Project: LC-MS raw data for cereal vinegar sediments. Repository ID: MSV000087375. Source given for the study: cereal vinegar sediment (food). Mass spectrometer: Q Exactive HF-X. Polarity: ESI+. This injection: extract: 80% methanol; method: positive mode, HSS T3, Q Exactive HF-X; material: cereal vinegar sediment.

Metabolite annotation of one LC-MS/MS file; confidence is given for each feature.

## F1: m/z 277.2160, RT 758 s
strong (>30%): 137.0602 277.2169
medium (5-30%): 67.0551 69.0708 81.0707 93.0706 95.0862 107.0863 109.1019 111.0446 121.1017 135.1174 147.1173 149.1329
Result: Composition C18H29O2+; not identified further. Class: Fatty Acyls.
Annotated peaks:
277.2169 C18H29O2+ precursor
149.1329 C11H17+
147.1173 C11H15+
137.0602 C8H9O2+
135.1174 C10H15+
121.1017 C9H13+
111.0446 C6H7O2+
109.1019 C8H13+
107.0863 C8H11+
95.0862 C7H11+
93.0706 C7H9+
81.0707 C6H9+
69.0708 C5H9+
67.0551 C5H7+

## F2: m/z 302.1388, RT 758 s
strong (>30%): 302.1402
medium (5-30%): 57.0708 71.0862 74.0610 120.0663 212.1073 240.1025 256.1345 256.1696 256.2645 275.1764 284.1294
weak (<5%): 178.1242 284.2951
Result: Composition C17H20NO4+; not identified further.
Annotated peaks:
302.1402 C17H20NO4+ precursor
284.1294 C17H18NO3+
256.1345 C16H18NO2+
240.1025 C15H14NO2+
212.1073 C14H14NO+
178.1242 C11H16NO+
120.0663 C4H10NO3+
74.0610 C3H8NO+
71.0862 C5H11+
57.0708 C4H9+

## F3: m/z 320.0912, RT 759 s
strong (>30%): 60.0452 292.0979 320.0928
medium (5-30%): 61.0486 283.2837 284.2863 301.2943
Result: Unassigned.

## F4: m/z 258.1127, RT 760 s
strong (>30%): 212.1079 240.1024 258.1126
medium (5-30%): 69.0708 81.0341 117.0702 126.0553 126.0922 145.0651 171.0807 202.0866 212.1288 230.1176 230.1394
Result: Composition C15H16NO3+; not identified further.
Annotated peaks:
258.1126 C15H16NO3+ precursor
240.1024 C15H14NO2+
212.1079 C14H14NO+
202.0866 C12H12NO2+
171.0807 C12H11O+
145.0651 C10H9O+
126.0922 C7H12NO+
126.0553 C6H8NO2+
117.0702 C9H9+
81.0341 C5H5O+
69.0708 C5H9+

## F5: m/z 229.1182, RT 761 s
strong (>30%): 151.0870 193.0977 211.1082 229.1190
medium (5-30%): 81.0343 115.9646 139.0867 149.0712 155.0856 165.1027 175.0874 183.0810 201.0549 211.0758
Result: Ion C10H17N2O4+, likely [M+H]+ of C10H16N2O4; structure open.
Annotated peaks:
229.1190 C10H17N2O4+ precursor
211.1082 C10H15N2O3+
193.0977 C10H13N2O2+
175.0874 C10H11N2O+
165.1027 C9H13N2O+
151.0870 C8H11N2O+
149.0712 C8H9N2O+
139.0867 C7H11N2O+
81.0343 C5H5O+

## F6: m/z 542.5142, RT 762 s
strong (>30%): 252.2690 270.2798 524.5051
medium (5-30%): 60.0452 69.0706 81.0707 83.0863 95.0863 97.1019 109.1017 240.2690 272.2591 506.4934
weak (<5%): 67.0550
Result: Ion C33H68NO4+, likely [M+H]+ of C33H67NO4; structure open. Class: Sphingolipids.
Annotated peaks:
524.5051 C33H66NO3+
272.2591 C16H34NO2+
270.2798 C17H36NO+
252.2690 C17H34N+
240.2690 C16H34N+
109.1017 C8H13+
97.1019 C7H13+
95.0863 C7H11+
83.0863 C6H11+
81.0707 C6H9+
69.0706 C5H9+
67.0550 C5H7+
60.0452 C2H6NO+

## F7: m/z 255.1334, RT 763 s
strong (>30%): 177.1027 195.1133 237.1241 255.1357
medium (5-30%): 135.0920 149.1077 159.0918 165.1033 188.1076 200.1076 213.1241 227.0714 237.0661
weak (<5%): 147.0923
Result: Ion C12H19N2O4+, likely [M+H]+ of C12H18N2O4; structure open.
Annotated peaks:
255.1357 C12H19N2O4+ precursor
237.1241 C12H17N2O3+
213.1241 C10H17N2O3+
195.1133 C10H15N2O2+
177.1027 C10H13N2O+
165.1033 C9H13N2O+
159.0918 C10H11N2+
149.1077 C9H13N2+
147.0923 C9H11N2+
135.0920 C8H11N2+

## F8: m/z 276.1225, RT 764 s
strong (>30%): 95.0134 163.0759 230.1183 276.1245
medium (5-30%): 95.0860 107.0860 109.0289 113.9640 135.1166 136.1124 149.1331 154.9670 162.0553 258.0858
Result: Ion C15H18NO4+, likely [M+H]+ of C15H17NO4; structure open.
Annotated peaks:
276.1245 C15H18NO4+ precursor
230.1183 C14H16NO2+
163.0759 C10H11O2+
162.0553 C9H8NO2+
136.1124 C9H14N+
135.1166 C10H15+
109.0289 C6H5O2+
107.0860 C8H11+
95.0860 C7H11+
95.0134 C5H3O2+

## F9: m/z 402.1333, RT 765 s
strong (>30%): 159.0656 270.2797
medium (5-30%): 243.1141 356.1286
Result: No confident match or formula.

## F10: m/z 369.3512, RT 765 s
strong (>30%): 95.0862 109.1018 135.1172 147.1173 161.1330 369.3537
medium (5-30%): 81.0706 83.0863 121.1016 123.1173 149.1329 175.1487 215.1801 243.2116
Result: Composition C27H45+; not identified further. Class: Steroids and steroid derivatives.
Annotated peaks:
369.3537 C27H45+ precursor
243.2116 C18H27+
215.1801 C16H23+
175.1487 C13H19+
161.1330 C12H17+
149.1329 C11H17+
147.1173 C11H15+
135.1172 C10H15+
123.1173 C9H15+
121.1016 C9H13+
109.1018 C8H13+
95.0862 C7H11+
83.0863 C6H11+
81.0706 C6H9+

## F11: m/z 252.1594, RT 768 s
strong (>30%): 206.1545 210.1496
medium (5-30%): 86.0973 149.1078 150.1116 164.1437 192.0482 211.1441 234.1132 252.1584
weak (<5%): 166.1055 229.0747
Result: Ion C14H22NO3+, likely [M+H]+ of C14H21NO3; structure open. Class: Carboxylic acids and derivatives.
Annotated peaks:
252.1584 C14H22NO3+ precursor
210.1496 C12H20NO2+
206.1545 C13H20NO+
164.1437 C11H18N+
86.0973 C5H12N+

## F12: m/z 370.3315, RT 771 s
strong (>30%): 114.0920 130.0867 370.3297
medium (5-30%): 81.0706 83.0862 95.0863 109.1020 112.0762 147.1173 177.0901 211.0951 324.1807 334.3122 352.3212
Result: Not annotated.

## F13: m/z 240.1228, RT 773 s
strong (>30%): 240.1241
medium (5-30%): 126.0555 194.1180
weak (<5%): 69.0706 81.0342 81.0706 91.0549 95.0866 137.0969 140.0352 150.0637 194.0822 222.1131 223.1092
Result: Ion C12H18NO4+, likely [M+H]+ of C12H17NO4; structure open.
Annotated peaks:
240.1241 C12H18NO4+ precursor
222.1131 C12H16NO3+
194.1180 C11H16NO2+
194.0822 C10H12NO3+
140.0352 C6H6NO3+
137.0969 C9H13O+
126.0555 C6H8NO2+
95.0866 C7H11+
91.0549 C7H7+
81.0706 C6H9+
81.0342 C5H5O+
69.0706 C5H9+

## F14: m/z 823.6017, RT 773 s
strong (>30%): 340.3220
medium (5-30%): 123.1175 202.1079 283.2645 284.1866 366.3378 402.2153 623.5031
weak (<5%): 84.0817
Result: Unknown.

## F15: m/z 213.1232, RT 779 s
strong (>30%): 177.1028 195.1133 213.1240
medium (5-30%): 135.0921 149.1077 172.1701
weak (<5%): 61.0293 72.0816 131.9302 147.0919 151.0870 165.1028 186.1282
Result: Ion C10H17N2O3+, likely [M+H]+ of C10H16N2O3; structure open. Class: Diazines.
Chance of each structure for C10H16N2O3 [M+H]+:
Cc1cnc(C)c(CC(O)C(O)CO)n1 (in silico) (0.08)
4-(5,6-dimethylpyrazin-2-yl)butane-1,2,3-triol, Cc1ncc(CC(O)C(O)CO)nc1C (0.07)
Cc1cnc(CC(O)C(O)CO)c(C)n1 (in silico) (0.04)
something else (0.81)
Annotated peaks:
213.1240 C10H17N2O3+ precursor
195.1133 C10H15N2O2+
177.1028 C10H13N2O+
165.1028 C9H13N2O+
151.0870 C8H11N2O+
149.1077 C9H13N2+
147.0919 C9H11N2+
135.0921 C8H11N2+
72.0816 C4H10N+
61.0293 C2H5O2+

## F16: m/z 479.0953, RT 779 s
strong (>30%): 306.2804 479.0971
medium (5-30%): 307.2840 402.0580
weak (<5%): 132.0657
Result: Unassigned.

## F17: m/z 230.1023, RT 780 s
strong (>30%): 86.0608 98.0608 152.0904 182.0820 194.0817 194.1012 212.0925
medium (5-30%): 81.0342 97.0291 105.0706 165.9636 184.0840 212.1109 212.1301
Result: Composition C10H16NO5+; not identified further.
Annotated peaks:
212.0925 C10H14NO4+
194.0817 C10H12NO3+
182.0820 C9H12NO3+
105.0706 C8H9+
98.0608 C5H8NO+
97.0291 C5H5O2+
86.0608 C4H8NO+
81.0342 C5H5O+

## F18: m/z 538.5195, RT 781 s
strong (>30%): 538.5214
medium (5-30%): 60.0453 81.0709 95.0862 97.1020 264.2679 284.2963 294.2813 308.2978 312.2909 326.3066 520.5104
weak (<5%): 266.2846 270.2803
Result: Composition C34H68NO3+; not identified further.
Annotated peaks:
538.5214 C34H68NO3+ precursor
520.5104 C34H66NO2+
326.3066 C20H40NO2+
312.2909 C19H38NO2+
294.2813 C19H36NO+
284.2963 C18H38NO+
270.2803 C17H36NO+
266.2846 C18H36N+
97.1020 C7H13+
95.0862 C7H11+
81.0709 C6H9+
60.0453 C2H6NO+

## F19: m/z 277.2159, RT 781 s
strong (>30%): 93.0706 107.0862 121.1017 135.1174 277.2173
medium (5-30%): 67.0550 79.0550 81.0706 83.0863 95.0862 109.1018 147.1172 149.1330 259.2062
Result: Composition C18H29O2+; not identified further.
Annotated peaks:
277.2173 C18H29O2+ precursor
259.2062 C18H27O+
149.1330 C11H17+
147.1172 C11H15+
135.1174 C10H15+
121.1017 C9H13+
109.1018 C8H13+
107.0862 C8H11+
95.0862 C7H11+
93.0706 C7H9+
83.0863 C6H11+
81.0706 C6H9+
79.0550 C6H7+
67.0550 C5H7+

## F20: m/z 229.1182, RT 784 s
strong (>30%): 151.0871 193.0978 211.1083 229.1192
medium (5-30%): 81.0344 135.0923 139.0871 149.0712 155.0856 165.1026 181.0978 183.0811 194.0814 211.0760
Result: Ion C10H17N2O4+, likely [M+H]+ of C10H16N2O4; structure open. Class: Diazines.
Annotated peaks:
229.1192 C10H17N2O4+ precursor
211.1083 C10H15N2O3+
194.0814 C10H12NO3+
193.0978 C10H13N2O2+
181.0978 C9H13N2O2+
165.1026 C9H13N2O+
151.0871 C8H11N2O+
149.0712 C8H9N2O+
139.0871 C7H11N2O+
135.0923 C8H11N2+
81.0344 C5H5O+

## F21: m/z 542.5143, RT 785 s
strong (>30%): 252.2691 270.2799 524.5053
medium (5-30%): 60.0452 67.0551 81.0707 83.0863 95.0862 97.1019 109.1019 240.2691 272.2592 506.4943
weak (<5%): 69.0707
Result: Ion C33H68NO4+, likely [M+H]+ of C33H67NO4; structure open. Class: Sphingolipids.
Annotated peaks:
524.5053 C33H66NO3+
506.4943 C33H64NO2+
272.2592 C16H34NO2+
270.2799 C17H36NO+
252.2691 C17H34N+
240.2691 C16H34N+
109.1019 C8H13+
97.1019 C7H13+
95.0862 C7H11+
83.0863 C6H11+
81.0707 C6H9+
69.0707 C5H9+
67.0551 C5H7+
60.0452 C2H6NO+

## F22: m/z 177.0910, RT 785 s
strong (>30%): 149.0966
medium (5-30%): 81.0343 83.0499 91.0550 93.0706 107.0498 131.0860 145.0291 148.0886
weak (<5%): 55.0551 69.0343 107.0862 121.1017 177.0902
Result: Composition C11H13O2+; not identified further.
Annotated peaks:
177.0902 C11H13O2+ precursor
149.0966 C10H13O+
131.0860 C10H11+
121.1017 C9H13+
107.0862 C8H11+
107.0498 C7H7O+
93.0706 C7H9+
91.0550 C7H7+
83.0499 C5H7O+
81.0343 C5H5O+
69.0343 C4H5O+
55.0551 C4H7+

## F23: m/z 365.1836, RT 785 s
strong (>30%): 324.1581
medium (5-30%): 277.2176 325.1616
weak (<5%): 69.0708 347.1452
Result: Not annotated.

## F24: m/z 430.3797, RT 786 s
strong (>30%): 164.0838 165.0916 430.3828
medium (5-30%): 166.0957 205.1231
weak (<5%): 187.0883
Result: No confident match or formula.

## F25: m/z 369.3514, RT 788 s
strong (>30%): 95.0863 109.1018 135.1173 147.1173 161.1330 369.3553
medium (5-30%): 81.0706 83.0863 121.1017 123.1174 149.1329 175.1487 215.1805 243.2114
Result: Composition C27H45+; not identified further. Class: Steroids and steroid derivatives.
Annotated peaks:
369.3553 C27H45+ precursor
243.2114 C18H27+
215.1805 C16H23+
175.1487 C13H19+
161.1330 C12H17+
149.1329 C11H17+
147.1173 C11H15+
135.1173 C10H15+
123.1174 C9H15+
121.1017 C9H13+
109.1018 C8H13+
95.0863 C7H11+
83.0863 C6H11+
81.0706 C6H9+

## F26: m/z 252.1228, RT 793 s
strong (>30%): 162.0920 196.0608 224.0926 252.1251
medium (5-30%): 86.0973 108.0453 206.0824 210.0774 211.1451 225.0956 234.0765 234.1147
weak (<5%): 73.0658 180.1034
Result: Composition C13H18NO4+; not identified further.
Annotated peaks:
252.1251 C13H18NO4+ precursor
224.0926 C11H14NO4+
210.0774 C10H12NO4+
206.0824 C11H12NO3+
196.0608 C9H10NO4+
180.1034 C10H14NO2+
162.0920 C10H12NO+
108.0453 C6H6NO+
86.0973 C5H12N+
73.0658 C4H9O+

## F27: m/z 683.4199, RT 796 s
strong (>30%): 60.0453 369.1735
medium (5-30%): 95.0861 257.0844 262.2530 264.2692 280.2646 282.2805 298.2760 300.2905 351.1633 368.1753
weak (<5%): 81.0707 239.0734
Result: Not annotated.

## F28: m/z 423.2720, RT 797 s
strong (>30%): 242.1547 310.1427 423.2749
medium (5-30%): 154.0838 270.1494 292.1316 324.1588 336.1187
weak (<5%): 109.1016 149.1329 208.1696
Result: Unknown.

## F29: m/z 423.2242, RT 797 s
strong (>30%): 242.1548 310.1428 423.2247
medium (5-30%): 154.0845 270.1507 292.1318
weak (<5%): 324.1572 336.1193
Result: No annotation.

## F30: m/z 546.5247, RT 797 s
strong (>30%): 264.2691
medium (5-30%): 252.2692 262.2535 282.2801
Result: Cer 18:1;O2/18:1, C36H69NO3, [M+H-H2O]+; ceramide by its class-specific fragments.
Annotated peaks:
282.2801 C18H36NO+
264.2691 C18H34N+
262.2535 C18H32N+
252.2692 C17H34N+

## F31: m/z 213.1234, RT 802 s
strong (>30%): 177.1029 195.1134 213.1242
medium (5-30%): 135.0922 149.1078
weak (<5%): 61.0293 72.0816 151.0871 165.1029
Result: Ion C10H17N2O3+, likely [M+H]+ of C10H16N2O3; structure open. Class: Diazines.
Chance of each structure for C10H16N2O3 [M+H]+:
Cc1cnc(C)c(CC(O)C(O)CO)n1 (in silico) (0.08)
4-(5,6-dimethylpyrazin-2-yl)butane-1,2,3-triol, Cc1ncc(CC(O)C(O)CO)nc1C (0.07)
Cc1cnc(CC(O)C(O)CO)c(C)n1 (in silico) (0.04)
something else (0.81)
Annotated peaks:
213.1242 C10H17N2O3+ precursor
195.1134 C10H15N2O2+
177.1029 C10H13N2O+
165.1029 C9H13N2O+
151.0871 C8H11N2O+
149.1078 C9H13N2+
135.0922 C8H11N2+
72.0816 C4H10N+
61.0293 C2H5O2+

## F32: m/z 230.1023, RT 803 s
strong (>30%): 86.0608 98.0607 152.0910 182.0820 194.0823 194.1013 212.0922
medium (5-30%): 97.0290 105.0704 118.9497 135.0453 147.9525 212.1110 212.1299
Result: Composition C10H16NO5+; not identified further.
Annotated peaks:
212.0922 C10H14NO4+
194.0823 C10H12NO3+
182.0820 C9H12NO3+
135.0453 C8H7O2+
105.0704 C8H9+
98.0607 C5H8NO+
97.0290 C5H5O2+
86.0608 C4H8NO+

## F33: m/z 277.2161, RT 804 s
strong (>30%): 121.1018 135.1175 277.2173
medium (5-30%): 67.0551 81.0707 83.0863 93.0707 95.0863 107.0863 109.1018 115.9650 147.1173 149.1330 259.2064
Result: Composition C18H29O2+; not identified further.
Annotated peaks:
277.2173 C18H29O2+ precursor
259.2064 C18H27O+
149.1330 C11H17+
147.1173 C11H15+
135.1175 C10H15+
121.1018 C9H13+
109.1018 C8H13+
107.0863 C8H11+
95.0863 C7H11+
93.0707 C7H9+
83.0863 C6H11+
81.0707 C6H9+
67.0551 C5H7+
